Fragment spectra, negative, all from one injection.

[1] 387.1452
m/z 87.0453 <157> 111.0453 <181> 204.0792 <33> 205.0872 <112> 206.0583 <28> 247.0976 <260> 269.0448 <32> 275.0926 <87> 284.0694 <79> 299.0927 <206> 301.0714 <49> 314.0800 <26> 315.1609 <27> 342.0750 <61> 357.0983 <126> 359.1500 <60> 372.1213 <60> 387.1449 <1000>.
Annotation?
C21H23O7-; most likely C21H24O7 as [M-H]-. No structure assigned. Energy setting: 27.5.
Fragment ions: 87.0453 C4H7O2- | 111.0453 C6H7O2- | 204.0792 C12H12O3-• | 205.0872 C12H13O3- | 206.0583 C11H10O4-• | 247.0976 C14H15O4- | 275.0926 C15H15O5- | 284.0694 C16H12O5-• | 299.0927 C17H15O5- (C4H8O2 lost) | 301.0714 C16H13O6- (C5H10O lost) | 314.0800 C17H14O6-• | 315.1609 C19H23O4- (C2O3 lost) | 357.0983 C19H17O7- (C2H6 lost) | 359.1500 C20H23O6- (CO lost) | 372.1213 C20H20O7-• | 387.1449 C21H23O7- (precursor)

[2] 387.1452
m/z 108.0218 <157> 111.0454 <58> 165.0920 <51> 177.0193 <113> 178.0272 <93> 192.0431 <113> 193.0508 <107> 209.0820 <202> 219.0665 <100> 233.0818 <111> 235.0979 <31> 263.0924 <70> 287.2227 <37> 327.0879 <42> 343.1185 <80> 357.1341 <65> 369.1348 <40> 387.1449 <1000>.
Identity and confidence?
C21H23O7-; most likely C21H24O7 as [M-H]-. No structure assigned. Energy setting: 27.5.
Fragment ions: 108.0218 C6H4O2-• | 111.0454 C6H7O2- | 165.0920 C10H13O2- | 177.0193 C9H5O4- | 178.0272 C9H6O4-• | 192.0431 C10H8O4-• | 193.0508 C10H9O4- | 209.0820 C11H13O4- | 219.0665 C12H11O4- | 233.0818 C13H13O4- | 235.0979 C13H15O4- | 263.0924 C14H15O5- | 327.0879 C18H15O6- (C3H8O lost) | 343.1185 C19H19O6- (C2H4O lost) | 357.1341 C20H21O6- (CH2O lost) | 369.1348 C21H21O6- (H2O lost) | 387.1449 C21H23O7- (precursor)

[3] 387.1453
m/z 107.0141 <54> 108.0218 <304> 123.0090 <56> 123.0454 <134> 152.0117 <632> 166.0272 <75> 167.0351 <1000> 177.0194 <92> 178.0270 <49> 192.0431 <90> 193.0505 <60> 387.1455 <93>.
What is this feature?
C21H23O7-; most likely C21H24O7 as [M-H]-. No structure assigned. Energy setting: 27.5.
Fragment ions: 108.0218 C6H4O2-• | 123.0454 C7H7O2- | 152.0117 C7H4O4-• | 167.0351 C8H7O4- | 177.0194 C9H5O4- | 193.0505 C10H9O4- | 387.1455 C21H23O7- (precursor)
Structure candidates for C21H24O7 [M-H]-, most likely first: COc1cc(C(=O)OC(c2ccc(OC)c(OC)c2)C(C)C(C)=O)ccc1O (in silico), p=19% | none of these, p=81%

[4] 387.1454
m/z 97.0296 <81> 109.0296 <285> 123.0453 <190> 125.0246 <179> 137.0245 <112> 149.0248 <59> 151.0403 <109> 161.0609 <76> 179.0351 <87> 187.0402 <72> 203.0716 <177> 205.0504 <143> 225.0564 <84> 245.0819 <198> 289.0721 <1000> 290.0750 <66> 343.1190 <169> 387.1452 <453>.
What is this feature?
C21H23O7-; most likely C21H24O7 as [M-H]-. No structure assigned. Energy setting: 27.5.
Fragment ions: 97.0296 C5H5O2- | 109.0296 C6H5O2- | 123.0453 C7H7O2- | 125.0246 C6H5O3- | 137.0245 C7H5O3- | 149.0248 C8H5O3- | 151.0403 C8H7O3- | 161.0609 C10H9O2- | 179.0351 C9H7O4- | 187.0402 C11H7O3- | 203.0716 C12H11O3- | 205.0504 C11H9O4- | 225.0564 C14H9O3- | 245.0819 C14H13O4- | 289.0721 C15H13O6- (C6H10O lost) | 343.1190 C19H19O6- (C2H4O lost) | 387.1452 C21H23O7- (precursor)

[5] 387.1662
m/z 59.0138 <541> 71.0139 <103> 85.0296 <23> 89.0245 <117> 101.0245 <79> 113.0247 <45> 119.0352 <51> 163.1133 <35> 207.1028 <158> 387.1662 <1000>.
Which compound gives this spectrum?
C18H27O9-; most likely C18H28O9 as [M-H]-. No structure assigned. Energy setting: 27.5.
Fragment ions: 59.0138 C2H3O2- | 71.0139 C3H3O2- | 85.0296 C4H5O2- | 89.0245 C3H5O3- | 101.0245 C4H5O3- | 113.0247 C5H5O3- | 119.0352 C4H7O4- | 163.1133 C11H15O- | 207.1028 C12H15O3- | 387.1662 C18H27O9- (precursor)
Structure candidates for C18H28O9 [M-H]-, most likely first: 12:4+3O fatty acyl hexoside, O=C(O)CC1CCC(=O)C1CC=CCCOC1OC(CO)C(O)C(O)C1O, p=30% | CC=CC(CC1C(=O)CCC1CC(=O)O)OC1OC(CO)C(O)C(O)C1O, p=7% | beta-Glucopyranosyl-11-hydroxyjasmonic acid, CC(C=CCC1C(=O)CCC1CC(=O)O)OC1OC(CO)C(O)C(O)C1O, p=5% | O=C(O)CC1CCC(=O)C1CC=CCCOC1C(CO)OC(O)C(O)C1O, p=4% | CCC=CCC1C(=O)CC(OC2OC(CO)C(O)C(O)C2O)C1CC(=O)O, p=4% | none of these, p=50%

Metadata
Study organism: Callistemon rigidus
Instrument: Q Exactive
Data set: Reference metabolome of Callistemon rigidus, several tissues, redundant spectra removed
